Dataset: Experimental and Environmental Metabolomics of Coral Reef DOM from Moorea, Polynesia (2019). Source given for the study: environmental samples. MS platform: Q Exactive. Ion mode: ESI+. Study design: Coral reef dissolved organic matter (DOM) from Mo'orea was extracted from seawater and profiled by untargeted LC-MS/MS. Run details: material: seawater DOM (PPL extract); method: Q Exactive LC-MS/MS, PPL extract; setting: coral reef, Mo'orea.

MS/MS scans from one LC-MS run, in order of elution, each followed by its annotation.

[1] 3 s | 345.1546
strong (>30%): 155.0704 [C8H11O3+] 173.0811 [C8H13O4+] 217.1074 [C10H17O5+] 345.1548 [C16H25O8+ (precursor)]
medium (5-30%): 83.0494 [C5H7O+] 101.0598 [C5H9O2+] 111.0442 [C6H7O2+] 127.0753 [C7H11O2+] 129.0547 [C6H9O3+]
weak (<5%): 83.0856 113.0600 137.0598 199.0968 291.1963
What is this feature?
Ion formula C16H25O8+; adduct and structure open. (p = 0.99)

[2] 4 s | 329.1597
strong (>30%): 101.0599 [C5H9O2+] 111.0442 [C6H7O2+] 129.0547 [C6H9O3+] 147.0653 [C6H11O4+] 201.1123 [C10H17O4+]
medium (5-30%): 83.0494 [C5H7O+] 183.1018 [C10H15O3+]
weak (<5%): 149.0962
Which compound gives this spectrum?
Ion formula C16H25O7+; adduct and structure open. (p = 0.99).
Possible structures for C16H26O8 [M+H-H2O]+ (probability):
- 6-[4-(5-carboxypentanoyloxy)butoxy]-6-oxohexanoic acid, O=C(O)CCCCC(=O)OCCCCOC(=O)CCCCC(=O)O (17%)
- 6-[3-(5-carboxypentanoyloxy)butoxy]-6-oxohexanoic acid, CC(CCOC(=O)CCCCC(=O)O)OC(=O)CCCCC(=O)O (12%)
- CC(COC(=O)CCCCC(=O)O)COC(=O)CCCCC(=O)O (12%)
- other (59%)

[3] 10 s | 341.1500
strong (>30%): 132.0445 [C8H6NO+]
medium (5-30%): 106.0652 [C7H8N+] 150.0551 [C8H8NO2+] 225.1025 [C14H13N2O+] 269.0925 [C15H13N2O3+] 341.1494 [C19H21N2O4+ (precursor)]
What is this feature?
Ion formula C19H21N2O4+; adduct and structure open. (p = 0.99)

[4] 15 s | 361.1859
strong (>30%): 111.0442 [C6H7O2+] 115.0755 [C6H11O2+] 129.0548 [C6H9O3+] 143.0705 [C7H11O3+] 161.0811 [C7H13O4+] 201.1122 [C10H17O4+] 215.1281 [C11H19O4+]
medium (5-30%): 83.0494 [C5H7O+] 97.0649 [C6H9O+] 101.0599 [C5H9O2+] 147.0652 [C6H11O4+] 183.1017 [C10H15O3+]
weak (<5%): 129.0189 143.1077 255.1387 315.1590 343.1554
Best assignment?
Ion C17H29O8+, likely [M+H]+ of C17H28O8; structure open. (p = 0.97)

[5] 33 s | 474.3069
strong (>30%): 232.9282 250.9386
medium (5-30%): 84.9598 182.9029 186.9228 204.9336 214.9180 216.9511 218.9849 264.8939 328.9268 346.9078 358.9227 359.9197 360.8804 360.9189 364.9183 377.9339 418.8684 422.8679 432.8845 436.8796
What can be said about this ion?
Unassigned.
